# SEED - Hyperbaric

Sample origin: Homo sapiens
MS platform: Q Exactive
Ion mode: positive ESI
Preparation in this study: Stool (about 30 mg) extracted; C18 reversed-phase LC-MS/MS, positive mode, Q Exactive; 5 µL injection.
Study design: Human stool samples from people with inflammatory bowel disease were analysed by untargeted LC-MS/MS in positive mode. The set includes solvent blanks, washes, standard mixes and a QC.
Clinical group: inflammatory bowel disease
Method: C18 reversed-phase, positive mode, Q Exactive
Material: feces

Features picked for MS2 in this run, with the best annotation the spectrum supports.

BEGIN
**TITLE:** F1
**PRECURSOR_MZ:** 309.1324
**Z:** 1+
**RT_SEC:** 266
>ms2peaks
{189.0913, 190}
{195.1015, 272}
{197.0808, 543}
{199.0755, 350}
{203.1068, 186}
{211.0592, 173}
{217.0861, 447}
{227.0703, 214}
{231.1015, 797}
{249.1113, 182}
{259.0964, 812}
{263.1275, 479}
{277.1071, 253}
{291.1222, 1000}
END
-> Likely formula C16H20O6 ([M+H]+, ion C16H21O6+).
Possible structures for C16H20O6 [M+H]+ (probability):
  COC1=C(OC)C(=O)C(CCC2(C)CCC(=O)O2)=C(C)C1=O, p=0.30
  COC1=C(OC)C(=O)C(CC=C(C)CCC(=O)O)=C(C)C1=O, p=0.17
  COCC12C(=O)C(OC)=CC(=O)C1CC=C(C)C2CC(=O)O, p=0.09
  C=CCC1=C(C(C)(C)CC(=O)O)C(=O)C(OC)=C(OC)C1=O, p=0.04
  not listed, p=0.40
Peak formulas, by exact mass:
  189.0913 C12H13O2+
  195.1015 C11H15O3+
  197.0808 C10H13O4+
  199.0755 C13H11O2+
  203.1068 C13H15O2+
  211.0592 C10H11O5+ (C6H10O lost)
  217.0861 C13H13O3+ (C3H8O3 lost)
  227.0703 C14H11O3+ (C2H10O3 lost)
  231.1015 C14H15O3+ (C2H6O3 lost)
  249.1113 C14H17O4+ (C2H4O2 lost)
  259.0964 C15H15O4+ (CH6O2 lost)
  263.1275 C15H19O4+ (CH2O2 lost)
  277.1071 C15H17O5+ (CH4O lost)
  291.1222 C16H19O5+ (H2O lost)

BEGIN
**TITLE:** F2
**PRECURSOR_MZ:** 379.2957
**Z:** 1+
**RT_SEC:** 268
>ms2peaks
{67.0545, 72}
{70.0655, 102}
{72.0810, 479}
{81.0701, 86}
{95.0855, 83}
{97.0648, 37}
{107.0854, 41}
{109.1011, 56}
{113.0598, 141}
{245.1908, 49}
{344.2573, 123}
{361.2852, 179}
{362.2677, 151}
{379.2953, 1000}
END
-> Likely formula C22H38N2O3 ([M+H]+, ion C22H39N2O3+).
Peak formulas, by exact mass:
  67.0545 C5H7+
  70.0655 C4H8N+
  72.0810 C4H10N+
  81.0701 C6H9+
  95.0855 C7H11+
  97.0648 C6H9O+
  107.0854 C8H11+
  109.1011 C8H13+
  113.0598 C6H9O2+
  245.1908 C17H25O+
  344.2573 C22H34NO2+ (H2O + NH3 lost)
  361.2852 C22H37N2O2+ (H2O lost)
  362.2677 C22H36NO3+ (NH3 lost)
  379.2953 precursor

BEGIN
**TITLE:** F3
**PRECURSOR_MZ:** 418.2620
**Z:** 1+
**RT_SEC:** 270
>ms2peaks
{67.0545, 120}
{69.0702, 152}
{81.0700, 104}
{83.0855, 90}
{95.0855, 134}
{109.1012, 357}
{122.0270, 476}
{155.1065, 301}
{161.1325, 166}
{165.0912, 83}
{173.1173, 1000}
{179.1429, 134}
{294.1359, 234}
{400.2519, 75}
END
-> Likely formula C21H39NO5S ([M+H]+, ion C21H40NO5S+).
Peak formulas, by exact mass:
  67.0545 C5H7+
  69.0702 C5H9+
  81.0700 C6H9+
  83.0855 C6H11+
  95.0855 C7H11+
  109.1012 C8H13+
  122.0270 C3H8NO2S+
  155.1065 C9H15O2+
  161.1325 C12H17+
  165.0912 C10H13O2+
  173.1173 C9H17O3+
  179.1429 C12H19O+
  294.1359 C12H24NO5S+
  400.2519 C21H38NO4S+ (H2O lost)

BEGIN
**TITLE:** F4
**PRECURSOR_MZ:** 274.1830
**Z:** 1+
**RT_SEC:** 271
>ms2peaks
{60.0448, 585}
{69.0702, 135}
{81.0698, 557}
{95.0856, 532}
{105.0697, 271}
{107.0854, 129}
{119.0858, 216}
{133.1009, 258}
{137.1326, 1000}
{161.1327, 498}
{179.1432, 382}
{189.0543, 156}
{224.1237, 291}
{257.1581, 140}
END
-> Ion formula C14H28NO2S+; adduct and structure open.
Peak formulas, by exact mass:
  60.0448 C2H6NO+
  69.0702 C5H9+
  81.0698 C6H9+
  95.0856 C7H11+
  105.0697 C8H9+
  107.0854 C8H11+
  119.0858 C9H11+
  133.1009 C10H13+
  137.1326 C10H17+
  161.1327 C12H17+
  179.1432 C12H19O+ (C2H9NOS lost)
  224.1237 C13H20OS+•

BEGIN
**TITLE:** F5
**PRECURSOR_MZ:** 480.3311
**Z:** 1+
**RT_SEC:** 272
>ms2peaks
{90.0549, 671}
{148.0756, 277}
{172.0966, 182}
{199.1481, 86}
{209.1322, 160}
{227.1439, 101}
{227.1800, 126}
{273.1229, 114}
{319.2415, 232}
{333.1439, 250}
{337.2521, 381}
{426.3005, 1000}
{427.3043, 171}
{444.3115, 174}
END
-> Ala-CA, CC(NC(=O)CCC(C)C1CCC2C3C(O)CC4CC(O)CCC4(C)C3CC(O)C12C)C(=O)O or a close isomer (C27H45NO6, [M+H]+).
Possible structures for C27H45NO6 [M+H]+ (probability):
  Ala-CA, CC(NC(=O)CCC(C)C1CCC2C3C(O)CC4CC(O)CCC4(C)C3CC(O)C12C)C(=O)O, p=0.17
  CC(CCC(=O)NCCC(=O)O)C1CCC2C3C(O)CC4CC(O)CCC4(C)C3CC(O)C12C, p=0.03
  not listed, p=0.80
Peak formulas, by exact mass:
  90.0549 C3H8NO2+
  148.0756 C9H10NO+
  172.0966 C8H14NO3+
  199.1481 C15H19+
  209.1322 C16H17+
  227.1439 C16H19O+
  227.1800 C17H23+
  319.2415 C24H31+
  337.2521 C24H33O+
  426.3005 C27H40NO3+ (3 H2O lost)
  444.3115 C27H42NO4+ (2 H2O lost)

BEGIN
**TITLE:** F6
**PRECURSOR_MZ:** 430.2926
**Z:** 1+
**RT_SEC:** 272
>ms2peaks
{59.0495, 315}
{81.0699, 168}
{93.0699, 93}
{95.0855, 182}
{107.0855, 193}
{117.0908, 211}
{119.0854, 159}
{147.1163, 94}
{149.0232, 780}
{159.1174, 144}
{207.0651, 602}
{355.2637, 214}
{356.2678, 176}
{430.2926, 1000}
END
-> Ion formula C24H41NNaO4+; adduct and structure open. This ion alone may not settle the call.
Peak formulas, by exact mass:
  59.0495 C3H7O+
  81.0699 C6H9+
  93.0699 C7H9+
  95.0855 C7H11+
  107.0855 C8H11+
  117.0908 C6H13O2+
  119.0854 C9H11+
  147.1163 C11H15+
  149.0232 C8H5O3+
  159.1174 C12H15+
  207.0651 C11H11O4+
  355.2637 C24H35O2+ (H6NNaO2 lost)
  356.2678 C22H37NaO2+•
  430.2926 precursor

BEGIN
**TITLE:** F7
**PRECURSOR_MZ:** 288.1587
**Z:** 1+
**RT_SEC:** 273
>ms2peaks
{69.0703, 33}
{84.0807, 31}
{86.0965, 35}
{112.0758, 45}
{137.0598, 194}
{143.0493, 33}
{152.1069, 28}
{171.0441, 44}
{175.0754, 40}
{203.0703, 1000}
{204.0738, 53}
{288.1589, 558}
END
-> Ion formula C17H22NO3+; adduct and structure open. Likely class: Phenols.
Peak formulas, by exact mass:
  112.0758 C6H10NO+
  137.0598 C8H9O2+
  171.0441 C11H7O2+
  175.0754 C11H11O2+
  203.0703 C12H11O3+ (C5H11N lost)
  288.1589 precursor

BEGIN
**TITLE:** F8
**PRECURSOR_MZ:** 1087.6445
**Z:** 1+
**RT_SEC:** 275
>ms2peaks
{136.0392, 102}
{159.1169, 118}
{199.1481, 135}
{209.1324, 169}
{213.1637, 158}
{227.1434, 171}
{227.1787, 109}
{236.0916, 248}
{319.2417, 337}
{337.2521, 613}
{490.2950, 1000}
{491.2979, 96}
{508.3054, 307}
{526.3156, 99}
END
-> Ion formula C62H91N2O14+; adduct and structure open.
Possible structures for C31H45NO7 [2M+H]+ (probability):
  CC(CCC(=O)Nc1ccc(O)c(C(=O)O)c1)C1CCC2C3C(O)CC4CC(O)CCC4(C)C3CC(O)C12C (in silico), p=0.14
  not listed, p=0.86
Peak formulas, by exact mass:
  136.0392 C7H6NO2+
  159.1169 C12H15+
  199.1481 C15H19+
  209.1324 C16H17+
  213.1637 C16H21+
  227.1434 C16H19O+
  227.1787 C17H23+
  236.0916 C12H14NO4+
  319.2417 C24H31+
  337.2521 C24H33O+
  490.2950 C31H40NO4+
  508.3054 C31H42NO5+

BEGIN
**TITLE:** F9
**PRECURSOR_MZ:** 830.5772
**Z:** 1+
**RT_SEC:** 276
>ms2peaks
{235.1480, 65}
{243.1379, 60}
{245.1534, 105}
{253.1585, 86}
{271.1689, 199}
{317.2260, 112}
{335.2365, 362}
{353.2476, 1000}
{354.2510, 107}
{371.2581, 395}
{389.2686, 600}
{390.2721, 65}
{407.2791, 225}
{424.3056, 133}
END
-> Ion formula C48H80NO10+; adduct and structure open. This ion alone may not settle the call.
Peak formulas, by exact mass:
  235.1480 C18H19+
  243.1379 C16H19O2+
  245.1534 C16H21O2+
  253.1585 C18H21O+
  271.1689 C18H23O2+
  317.2260 C24H29+
  335.2365 C24H31O+
  353.2476 C24H33O2+
  371.2581 C24H35O3+
  389.2686 C24H37O4+
  407.2791 C24H39O5+
  424.3056 C24H42NO5+

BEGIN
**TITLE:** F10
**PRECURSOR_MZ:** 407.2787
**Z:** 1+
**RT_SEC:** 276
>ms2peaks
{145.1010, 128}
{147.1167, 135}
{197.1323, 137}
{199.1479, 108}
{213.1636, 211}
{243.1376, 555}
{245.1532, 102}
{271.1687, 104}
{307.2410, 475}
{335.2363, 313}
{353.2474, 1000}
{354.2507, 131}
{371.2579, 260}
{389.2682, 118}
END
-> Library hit: 3-alpha-7-beta-12-keto; C24H38O5; [M+H]+; CC(CCC(=O)O)C1CCC2C3C(O)CC4CC(O)CCC4(C)C3CC(=O)C12C. Possibly an in-source product of F9.
Peak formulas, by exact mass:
  145.1010 C11H13+
  147.1167 C11H15+
  197.1323 C15H17+
  199.1479 C15H19+
  213.1636 C16H21+
  245.1532 C16H21O2+
  307.2410 C23H31+
  335.2363 C24H31O+ (H8O4 lost)
  353.2474 C24H33O2+ (3 H2O lost)
  371.2579 C24H35O3+ (2 H2O lost)
  389.2682 C24H37O4+ (H2O lost)

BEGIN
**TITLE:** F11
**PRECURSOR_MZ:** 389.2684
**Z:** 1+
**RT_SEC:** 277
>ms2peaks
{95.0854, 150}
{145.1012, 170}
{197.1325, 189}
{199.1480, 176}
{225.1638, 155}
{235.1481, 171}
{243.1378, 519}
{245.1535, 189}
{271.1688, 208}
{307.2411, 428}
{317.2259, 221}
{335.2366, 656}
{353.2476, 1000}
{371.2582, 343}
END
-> Ion formula C24H37O4+; adduct and structure open. Likely class: Steroids and steroid derivatives.
Peak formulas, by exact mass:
  95.0854 C7H11+
  145.1012 C11H13+
  197.1325 C15H17+
  199.1480 C15H19+
  225.1638 C17H21+
  243.1378 C16H19O2+
  245.1535 C16H21O2+
  271.1688 C18H23O2+
  307.2411 C23H31+ (CH6O4 lost)
  317.2259 C24H29+ (H8O4 lost)
  335.2366 C24H31O+ (3 H2O lost)
  353.2476 C24H33O2+ (2 H2O lost)
  371.2582 C24H35O3+ (H2O lost)

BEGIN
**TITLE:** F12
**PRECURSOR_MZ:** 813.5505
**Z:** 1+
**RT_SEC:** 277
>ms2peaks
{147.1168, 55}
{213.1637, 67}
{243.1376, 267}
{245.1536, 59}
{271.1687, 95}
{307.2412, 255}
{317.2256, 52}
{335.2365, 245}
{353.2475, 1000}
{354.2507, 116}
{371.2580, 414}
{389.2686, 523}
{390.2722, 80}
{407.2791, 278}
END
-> Ion formula C48H77O10+; adduct and structure open.
Peak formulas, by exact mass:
  147.1168 C11H15+
  213.1637 C16H21+
  243.1376 C16H19O2+
  245.1536 C16H21O2+
  271.1687 C18H23O2+
  307.2412 C23H31+
  317.2256 C24H29+
  335.2365 C24H31O+
  353.2475 C24H33O2+
  371.2580 C24H35O3+
  389.2686 C24H37O4+
  407.2791 C24H39O5+
